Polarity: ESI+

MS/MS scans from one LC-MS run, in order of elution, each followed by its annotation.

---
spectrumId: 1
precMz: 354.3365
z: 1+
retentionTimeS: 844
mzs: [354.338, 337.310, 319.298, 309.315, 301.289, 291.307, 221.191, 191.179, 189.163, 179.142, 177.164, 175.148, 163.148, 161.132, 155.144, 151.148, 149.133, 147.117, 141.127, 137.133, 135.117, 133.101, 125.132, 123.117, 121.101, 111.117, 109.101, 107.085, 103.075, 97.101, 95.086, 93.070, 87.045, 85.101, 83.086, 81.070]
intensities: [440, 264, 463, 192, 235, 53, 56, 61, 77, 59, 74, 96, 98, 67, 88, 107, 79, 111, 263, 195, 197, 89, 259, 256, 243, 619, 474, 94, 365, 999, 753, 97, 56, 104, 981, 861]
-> The ion is C22H44NO2+. Estimated probability 0.96.
Peaks:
  m/z 354.338 C22H44NO2+ (precursor)
  m/z 337.310 C22H41O2+ (loss of NH3)
  m/z 319.298 C22H39O+ (loss of H2O + NH3)
  m/z 309.315 C21H41O+ (loss of CH3NO)
  m/z 301.289 C22H37+ (loss of 2 H2O + NH3)
  m/z 191.179 C14H23+
  m/z 189.163 C14H21+
  m/z 179.142 C12H19O+
  m/z 177.164 C13H21+
  m/z 175.148 C13H19+
  m/z 163.148 C12H19+
  m/z 161.132 C12H17+
  m/z 155.144 C10H19O+
  m/z 151.148 C11H19+
  m/z 149.133 C11H17+
  m/z 147.117 C11H15+
  m/z 141.127 C9H17O+
  m/z 137.133 C10H17+
  m/z 135.117 C10H15+
  m/z 133.101 C10H13+
  m/z 125.132 C9H17+
  m/z 123.117 C9H15+
  m/z 121.101 C9H13+
  m/z 111.117 C8H15+
  m/z 109.101 C8H13+
  m/z 107.085 C8H11+
  m/z 103.075 C5H11O2+
  m/z 97.101 C7H13+
  m/z 95.086 C7H11+
  m/z 93.070 C7H9+
  m/z 87.045 C4H7O2+
  m/z 85.101 C6H13+
  m/z 83.086 C6H11+
  m/z 81.070 C6H9+

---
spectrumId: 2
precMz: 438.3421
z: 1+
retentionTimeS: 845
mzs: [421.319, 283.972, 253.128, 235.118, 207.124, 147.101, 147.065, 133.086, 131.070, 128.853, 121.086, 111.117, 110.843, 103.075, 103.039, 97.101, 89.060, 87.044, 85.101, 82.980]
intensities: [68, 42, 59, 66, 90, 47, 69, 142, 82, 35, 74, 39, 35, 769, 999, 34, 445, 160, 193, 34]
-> Likely formula C22H44O7 ([M+NH4]+, ion C22H48NO7+). Estimated probability 0.98.
Peaks:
  m/z 253.128 C10H21O7+
  m/z 235.118 C10H19O6+
  m/z 207.124 C9H19O5+
  m/z 147.101 C7H15O3+
  m/z 147.065 C6H11O4+
  m/z 133.086 C6H13O3+
  m/z 131.070 C6H11O3+
  m/z 121.086 C5H13O3+
  m/z 103.075 C5H11O2+
  m/z 103.039 C4H7O3+
  m/z 89.060 C4H9O2+
  m/z 87.044 C4H7O2+
  m/z 85.101 C6H13+
Possible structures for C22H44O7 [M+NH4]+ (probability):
  0.49 3,6,9,12,15-Pentaoxaheptacosanoicacid, CCCCCCCCCCCCOCCOCCOCCOCCOCC(=O)O
  0.51 not listed

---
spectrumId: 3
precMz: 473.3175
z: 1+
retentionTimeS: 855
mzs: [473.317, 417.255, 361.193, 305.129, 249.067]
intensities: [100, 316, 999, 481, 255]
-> Likely formula C29H45O3P ([M+H]+, ion C29H46O3P+). Estimated probability 0.93.
Peaks:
  m/z 473.317 C29H46O3P+ (precursor)
  m/z 417.255 C25H38O3P+ (loss of C4H8)
  m/z 361.193 C21H30O3P+
  m/z 305.129 C17H22O3P+
  m/z 249.067 C13H14O3P+
Possible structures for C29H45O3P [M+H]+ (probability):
  0.25 CC(C)(C)c1ccc(OP(C)(=O)Oc2ccc(C(C)(C)C)cc2C(C)(C)C)c(C(C)(C)C)c1
  0.14 bis(2,4-ditert-butylphenyl) methyl phosphite, COP(Oc1ccc(C(C)(C)C)cc1C(C)(C)C)Oc1ccc(C(C)(C)C)cc1C(C)(C)C
  0.11 Cc1cc(C(C)(C)C)c(OP(O)Oc2ccc(C(C)(C)C)cc2C(C)(C)C)c(C(C)(C)C)c1
  0.50 not listed

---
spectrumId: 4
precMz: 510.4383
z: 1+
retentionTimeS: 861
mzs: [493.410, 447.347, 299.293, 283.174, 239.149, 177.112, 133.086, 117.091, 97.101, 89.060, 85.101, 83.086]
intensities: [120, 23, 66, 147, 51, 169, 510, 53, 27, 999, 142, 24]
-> Likely formula C27H56O7 ([M+NH4]+, ion C27H60NO7+). Estimated probability 0.98.
Peaks:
  m/z 493.410 C27H57O7+ (loss of NH3)
  m/z 283.174 C12H27O7+
  m/z 239.149 C10H23O6+
  m/z 117.091 C6H13O2+
  m/z 85.101 C6H13+
Possible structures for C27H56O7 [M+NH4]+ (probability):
  0.50 CCCCCCCCCCCCCCCOCCOCCOCCOCCOCCOCCO
  0.50 not listed

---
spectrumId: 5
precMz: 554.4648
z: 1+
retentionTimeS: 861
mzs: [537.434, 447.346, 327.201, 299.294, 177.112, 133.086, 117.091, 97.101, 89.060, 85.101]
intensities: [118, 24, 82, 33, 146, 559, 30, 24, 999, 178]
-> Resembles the [M+NH4]+ spectrum of Polidocanol (CCCCCCCCCCCCOCCOCCOCCOCCOCCOCCOCCOCCOCCO, m/z 600.4681); the precursor differs by -CH2O2. (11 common, 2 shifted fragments) Formula C29H60O8, [M+NH4]+. The link is tentative.
Peaks:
  m/z 537.434 C29H61O8+ (loss of NH3)
  m/z 327.201 C14H31O8+
  m/z 117.091 C6H13O2+
  m/z 97.101 C7H13+
  m/z 85.101 C6H13+

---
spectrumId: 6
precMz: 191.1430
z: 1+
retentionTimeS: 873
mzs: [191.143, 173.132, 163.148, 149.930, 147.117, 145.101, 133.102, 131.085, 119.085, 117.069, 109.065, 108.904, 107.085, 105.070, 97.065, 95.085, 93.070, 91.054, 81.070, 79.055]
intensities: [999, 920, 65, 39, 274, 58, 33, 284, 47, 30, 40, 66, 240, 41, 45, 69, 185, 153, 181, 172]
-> The ion is C13H19O+. Estimated probability 1.00.
Peaks:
  m/z 191.143 C13H19O+ (precursor)
  m/z 173.132 C13H17+ (loss of H2O)
  m/z 163.148 C12H19+ (loss of CO)
  m/z 147.117 C11H15+ (loss of C2H4O)
  m/z 145.101 C11H13+ (loss of C2H6O)
  m/z 131.085 C10H11+ (loss of C3H8O)
  m/z 119.085 C9H11+ (loss of C4H8O)
  m/z 109.065 C7H9O+ (loss of C6H10)
  m/z 107.085 C8H11+ (loss of C5H8O)
  m/z 105.070 C8H9+ (loss of C5H10O)
  m/z 97.065 C6H9O+ (loss of C7H10)
  m/z 95.085 C7H11+ (loss of C6H8O)
  m/z 93.070 C7H9+ (loss of C6H10O)
  m/z 91.054 C7H7+
  m/z 81.070 C6H9+
  m/z 79.055 C6H7+

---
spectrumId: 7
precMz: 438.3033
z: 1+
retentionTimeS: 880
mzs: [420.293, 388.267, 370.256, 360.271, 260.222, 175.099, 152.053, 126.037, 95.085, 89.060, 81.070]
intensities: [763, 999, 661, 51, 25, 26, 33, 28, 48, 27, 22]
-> Likely formula C25H43NO3S ([M+H]+, ion C25H44NO3S+). Estimated probability 0.71.
Peaks:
  m/z 420.293 C25H42NO2S+ (loss of H2O)
  m/z 388.267 C24H38NOS+ (loss of CH6O2)
  m/z 370.256 C24H36NS+ (loss of CH8O3)
  m/z 360.271 C23H38NS+ (loss of C2H6O3)
  m/z 95.085 C7H11+

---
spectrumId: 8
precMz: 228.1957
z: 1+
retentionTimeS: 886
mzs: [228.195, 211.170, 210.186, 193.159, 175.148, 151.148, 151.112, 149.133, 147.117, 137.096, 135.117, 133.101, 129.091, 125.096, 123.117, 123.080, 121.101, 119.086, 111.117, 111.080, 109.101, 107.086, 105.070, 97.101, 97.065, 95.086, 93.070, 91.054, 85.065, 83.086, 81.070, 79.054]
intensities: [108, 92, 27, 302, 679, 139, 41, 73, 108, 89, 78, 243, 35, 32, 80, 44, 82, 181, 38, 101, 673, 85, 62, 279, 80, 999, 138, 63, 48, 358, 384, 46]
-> The ion is C13H26NO2+. Estimated probability 1.00.
Peaks:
  m/z 228.195 C13H26NO2+ (precursor)
  m/z 211.170 C13H23O2+ (loss of NH3)
  m/z 193.159 C13H21O+ (loss of H2O + NH3)
  m/z 175.148 C13H19+ (loss of 2 H2O + NH3)
  m/z 151.148 C11H19+ (loss of C2H7NO2)
  m/z 151.112 C10H15O+ (loss of C3H11NO)
  m/z 149.133 C11H17+ (loss of C2H9NO2)
  m/z 147.117 C11H15+ (loss of C2H11NO2)
  m/z 135.117 C10H15+ (loss of C3H11NO2)
  m/z 133.101 C10H13+ (loss of C3H13NO2)
  m/z 123.117 C9H15+
  m/z 123.080 C8H11O+
  m/z 121.101 C9H13+
  m/z 119.086 C9H11+
  m/z 111.080 C7H11O+
  m/z 109.101 C8H13+
  m/z 107.086 C8H11+
  m/z 105.070 C8H9+
  m/z 97.101 C7H13+
  m/z 97.065 C6H9O+
  m/z 95.086 C7H11+
  m/z 93.070 C7H9+
  m/z 91.054 C7H7+
  m/z 85.065 C5H9O+
  m/z 83.086 C6H11+
  m/z 81.070 C6H9+
  m/z 79.054 C6H7+

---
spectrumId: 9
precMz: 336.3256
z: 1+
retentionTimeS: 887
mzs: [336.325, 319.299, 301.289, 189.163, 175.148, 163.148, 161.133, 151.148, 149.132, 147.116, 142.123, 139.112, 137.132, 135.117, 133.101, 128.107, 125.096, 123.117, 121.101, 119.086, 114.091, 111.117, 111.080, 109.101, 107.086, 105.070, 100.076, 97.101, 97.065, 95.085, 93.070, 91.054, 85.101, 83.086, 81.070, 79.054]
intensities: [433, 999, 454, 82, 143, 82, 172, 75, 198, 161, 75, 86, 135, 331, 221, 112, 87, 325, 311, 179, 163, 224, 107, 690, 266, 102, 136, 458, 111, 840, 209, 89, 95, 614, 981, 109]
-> The ion is C22H42NO+. Estimated probability 0.99.
Peaks:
  m/z 336.325 C22H42NO+ (precursor)
  m/z 319.299 C22H39O+ (loss of NH3)
  m/z 301.289 C22H37+ (loss of H2O + NH3)
  m/z 175.148 C13H19+
  m/z 163.148 C12H19+
  m/z 161.133 C12H17+
  m/z 151.148 C11H19+
  m/z 149.132 C11H17+
  m/z 147.116 C11H15+
  m/z 142.123 C8H16NO+
  m/z 139.112 C9H15O+
  m/z 137.132 C10H17+
  m/z 135.117 C10H15+
  m/z 133.101 C10H13+
  m/z 128.107 C7H14NO+
  m/z 125.096 C8H13O+
  m/z 123.117 C9H15+
  m/z 121.101 C9H13+
  m/z 119.086 C9H11+
  m/z 114.091 C6H12NO+
  m/z 111.117 C8H15+
  m/z 111.080 C7H11O+
  m/z 109.101 C8H13+
  m/z 107.086 C8H11+
  m/z 105.070 C8H9+
  m/z 100.076 C5H10NO+
  m/z 97.101 C7H13+
  m/z 97.065 C6H9O+
  m/z 95.085 C7H11+
  m/z 93.070 C7H9+
  m/z 91.054 C7H7+
  m/z 85.101 C6H13+
  m/z 83.086 C6H11+
  m/z 81.070 C6H9+
  m/z 79.054 C6H7+

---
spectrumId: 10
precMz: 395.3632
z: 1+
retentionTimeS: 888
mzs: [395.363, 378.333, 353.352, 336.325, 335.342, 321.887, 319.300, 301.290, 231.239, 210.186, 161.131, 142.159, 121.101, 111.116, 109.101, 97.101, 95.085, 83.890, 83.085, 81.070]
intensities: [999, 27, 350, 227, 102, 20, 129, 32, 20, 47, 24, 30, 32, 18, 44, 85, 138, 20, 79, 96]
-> The ion is C24H47N2O2+. Estimated probability 0.95.
Peaks:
  m/z 395.363 C24H47N2O2+ (precursor)
  m/z 353.352 C22H45N2O+ (loss of C2H2O)
  m/z 336.325 C22H42NO+ (loss of C2H5NO)
  m/z 335.342 C22H43N2+ (loss of C2H4O2)
  m/z 319.300 C22H39O+ (loss of C2H8N2O)
  m/z 301.290 C22H37+ (loss of C2H10N2O2)
  m/z 210.186 C13H24NO+
  m/z 142.159 C9H20N+
  m/z 121.101 C9H13+
  m/z 111.116 C8H15+
  m/z 109.101 C8H13+
  m/z 97.101 C7H13+
  m/z 95.085 C7H11+
  m/z 83.085 C6H11+
  m/z 81.070 C6H9+

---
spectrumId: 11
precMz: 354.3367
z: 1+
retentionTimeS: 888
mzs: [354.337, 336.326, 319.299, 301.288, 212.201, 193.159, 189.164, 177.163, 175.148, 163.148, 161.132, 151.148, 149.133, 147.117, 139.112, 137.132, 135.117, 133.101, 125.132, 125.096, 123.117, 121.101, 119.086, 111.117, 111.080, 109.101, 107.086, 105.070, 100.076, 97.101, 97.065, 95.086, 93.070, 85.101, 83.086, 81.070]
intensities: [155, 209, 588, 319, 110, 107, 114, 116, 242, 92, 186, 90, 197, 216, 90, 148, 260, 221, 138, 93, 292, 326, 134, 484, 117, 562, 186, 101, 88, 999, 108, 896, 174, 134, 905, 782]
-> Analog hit: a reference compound | NCCCCCCCCCCCCCCCC(=O)C1CCCCC1 | [M+H]+ | delta +15.9949 | +O. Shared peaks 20, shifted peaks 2. Likely C22H43NO2, observed as [M+H]+. The link is tentative.
Peaks:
  m/z 354.337 C22H44NO2+ (precursor)
  m/z 319.299 C22H39O+ (loss of H2O + NH3)
  m/z 163.148 C12H19+
  m/z 149.133 C11H17+
  m/z 139.112 C9H15O+
  m/z 135.117 C10H15+
  m/z 125.132 C9H17+
  m/z 125.096 C8H13O+
  m/z 123.117 C9H15+
  m/z 121.101 C9H13+
  m/z 111.117 C8H15+
  m/z 111.080 C7H11O+
  m/z 109.101 C8H13+
  m/z 107.086 C8H11+
  m/z 100.076 C5H10NO+
  m/z 97.101 C7H13+
  m/z 97.065 C6H9O+
  m/z 95.086 C7H11+
  m/z 93.070 C7H9+
  m/z 85.101 C6H13+
  m/z 83.086 C6H11+
  m/z 81.070 C6H9+

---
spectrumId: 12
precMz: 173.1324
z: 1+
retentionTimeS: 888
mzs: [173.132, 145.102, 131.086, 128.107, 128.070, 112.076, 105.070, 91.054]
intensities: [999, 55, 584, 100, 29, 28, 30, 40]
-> The ion is C13H17+. Estimated probability 0.99.
Peaks:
  m/z 173.132 C13H17+ (precursor)
  m/z 145.102 C11H13+ (loss of C2H4)
  m/z 131.086 C10H11+ (loss of C3H6)
  m/z 105.070 C8H9+ (loss of C5H8)
  m/z 91.054 C7H7+ (loss of C6H10)
Possible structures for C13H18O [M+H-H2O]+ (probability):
  0.14 2-(5,6,7,8-tetrahydronaphthalen-2-yl)propan-2-ol, CC(C)(O)c1ccc2c(c1)CCCC2
  0.04 2-methyl-6-propan-2-yl-2,3-dihydro-1H-inden-1-ol, CC(C)c1ccc2c(c1)C(O)C(C)C2
  0.03 2-(5,6,7,8-tetrahydronaphthalen-1-yl)propan-2-ol, CC(C)(O)c1cccc2c1CCCC2
  0.79 not listed

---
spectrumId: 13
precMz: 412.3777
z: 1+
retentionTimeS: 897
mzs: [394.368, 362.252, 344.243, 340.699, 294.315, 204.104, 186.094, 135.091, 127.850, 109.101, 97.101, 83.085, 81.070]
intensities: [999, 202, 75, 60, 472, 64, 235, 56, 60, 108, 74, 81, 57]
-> The ion is C25H50NO3+. Estimated probability 0.97.
Peaks:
  m/z 394.368 C25H48NO2+ (loss of H2O)
  m/z 294.315 C20H40N+
  m/z 109.101 C8H13+
  m/z 97.101 C7H13+
  m/z 83.085 C6H11+
  m/z 81.070 C6H9+

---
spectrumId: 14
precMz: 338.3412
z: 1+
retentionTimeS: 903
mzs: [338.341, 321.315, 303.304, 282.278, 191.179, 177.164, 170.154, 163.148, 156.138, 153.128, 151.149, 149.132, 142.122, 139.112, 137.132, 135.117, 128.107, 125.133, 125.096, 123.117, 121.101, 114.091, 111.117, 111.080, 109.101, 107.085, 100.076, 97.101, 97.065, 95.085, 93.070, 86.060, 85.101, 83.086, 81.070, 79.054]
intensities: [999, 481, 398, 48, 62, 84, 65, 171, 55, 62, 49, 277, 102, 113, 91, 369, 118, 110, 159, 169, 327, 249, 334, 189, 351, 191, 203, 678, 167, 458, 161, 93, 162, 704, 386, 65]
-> The ion is C22H44NO+. May be an in-source fragment. Estimated probability 1.00.
Peaks:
  m/z 338.341 C22H44NO+ (precursor)
  m/z 321.315 C22H41O+ (loss of NH3)
  m/z 303.304 C22H39+ (loss of H2O + NH3)
  m/z 282.278 C18H36NO+ (loss of C4H8)
  m/z 177.164 C13H21+
  m/z 170.154 C10H20NO+
  m/z 163.148 C12H19+
  m/z 156.138 C9H18NO+
  m/z 153.128 C10H17O+
  m/z 151.149 C11H19+
  m/z 149.132 C11H17+
  m/z 142.122 C8H16NO+
  m/z 139.112 C9H15O+
  m/z 137.132 C10H17+
  m/z 135.117 C10H15+
  m/z 128.107 C7H14NO+
  m/z 125.133 C9H17+
  m/z 125.096 C8H13O+
  m/z 123.117 C9H15+
  m/z 121.101 C9H13+
  m/z 114.091 C6H12NO+
  m/z 111.117 C8H15+
  m/z 111.080 C7H11O+
  m/z 109.101 C8H13+
  m/z 107.085 C8H11+
  m/z 100.076 C5H10NO+
  m/z 97.101 C7H13+
  m/z 97.065 C6H9O+
  m/z 95.085 C7H11+
  m/z 93.070 C7H9+
  m/z 86.060 C4H8NO+
  m/z 85.101 C6H13+
  m/z 83.086 C6H11+
  m/z 81.070 C6H9+
  m/z 79.054 C6H7+

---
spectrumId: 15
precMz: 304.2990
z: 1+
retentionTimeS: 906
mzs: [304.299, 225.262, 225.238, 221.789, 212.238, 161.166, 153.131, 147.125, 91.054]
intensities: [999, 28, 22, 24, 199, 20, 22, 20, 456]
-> The ion is C21H38N+. Class: Benzene and substituted derivatives. Estimated probability 1.00.
Peaks:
  m/z 304.299 C21H38N+ (precursor)
  m/z 212.238 C14H30N+ (loss of C7H8)
  m/z 91.054 C7H7+

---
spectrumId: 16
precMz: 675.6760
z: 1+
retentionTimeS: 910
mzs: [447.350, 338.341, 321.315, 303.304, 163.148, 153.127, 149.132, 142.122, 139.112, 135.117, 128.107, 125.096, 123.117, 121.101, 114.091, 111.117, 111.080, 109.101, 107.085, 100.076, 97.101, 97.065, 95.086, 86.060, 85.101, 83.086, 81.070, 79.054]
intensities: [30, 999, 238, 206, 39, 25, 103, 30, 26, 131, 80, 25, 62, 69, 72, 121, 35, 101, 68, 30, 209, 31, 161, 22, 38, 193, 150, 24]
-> The ion is C44H87N2O2+. Estimated probability 0.99.
Peaks:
  m/z 338.341 C22H44NO+
  m/z 321.315 C22H41O+
  m/z 303.304 C22H39+
  m/z 149.132 C11H17+
  m/z 135.117 C10H15+
  m/z 128.107 C7H14NO+
  m/z 123.117 C9H15+
  m/z 121.101 C9H13+
  m/z 114.091 C6H12NO+
  m/z 111.117 C8H15+
  m/z 109.101 C8H13+
  m/z 107.085 C8H11+
  m/z 97.101 C7H13+
  m/z 95.086 C7H11+
  m/z 83.086 C6H11+
  m/z 81.070 C6H9+

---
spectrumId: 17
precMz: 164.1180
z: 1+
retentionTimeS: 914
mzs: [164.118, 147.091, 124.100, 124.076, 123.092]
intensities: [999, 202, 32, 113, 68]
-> The ion is C9H14N3+. Estimated probability 1.00.
Peaks:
  m/z 164.118 C9H14N3+ (precursor)
  m/z 147.091 C9H11N2+ (loss of NH3)
  m/z 123.092 C7H11N2+ (loss of C2H3N)

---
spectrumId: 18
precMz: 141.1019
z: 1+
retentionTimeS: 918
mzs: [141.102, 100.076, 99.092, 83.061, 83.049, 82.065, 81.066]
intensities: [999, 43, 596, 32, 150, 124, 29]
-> Likely formula C7H12N2O ([M+H]+, ion C7H13N2O+). Estimated probability 0.99.
Peaks:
  m/z 141.102 C7H13N2O+ (precursor)
  m/z 100.076 C5H10NO+ (loss of C2H3N)
  m/z 99.092 C5H11N2+ (loss of C2H2O)
  m/z 83.061 C4H7N2+ (loss of C3H6O)
  m/z 83.049 C5H7O+ (loss of C2H6N2)
  m/z 82.065 C5H8N+ (loss of C2H5NO)

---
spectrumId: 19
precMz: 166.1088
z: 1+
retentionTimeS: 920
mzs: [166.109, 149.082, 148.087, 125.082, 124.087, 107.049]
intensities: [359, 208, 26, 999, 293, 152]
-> The ion is C7H12N5+. Estimated probability 1.00.
Peaks:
  m/z 166.109 C7H12N5+ (precursor)
  m/z 149.082 C7H9N4+ (loss of NH3)
  m/z 125.082 C5H9N4+ (loss of C2H3N)
  m/z 124.087 C6H10N3+ (loss of CH2N2)

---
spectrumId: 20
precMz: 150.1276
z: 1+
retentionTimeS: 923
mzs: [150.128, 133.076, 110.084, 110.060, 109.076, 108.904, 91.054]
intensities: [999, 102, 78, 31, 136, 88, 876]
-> The ion is C10H16N+. Estimated probability 1.00.
Peaks:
  m/z 150.128 C10H16N+ (precursor)
  m/z 91.054 C7H7+ (loss of C3H9N)

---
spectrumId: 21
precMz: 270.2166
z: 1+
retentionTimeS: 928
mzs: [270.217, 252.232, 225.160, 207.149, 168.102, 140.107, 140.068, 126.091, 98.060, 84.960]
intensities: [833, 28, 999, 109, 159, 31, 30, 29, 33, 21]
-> Likely formula C14H27N3O2 ([M+H]+, ion C14H28N3O2+). Estimated probability 0.90.
Peaks:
  m/z 270.217 C14H28N3O2+ (precursor)
  m/z 225.160 C12H21N2O2+ (loss of C2H7N)
  m/z 207.149 C12H19N2O+ (loss of C2H9NO)
  m/z 168.102 C9H14NO2+
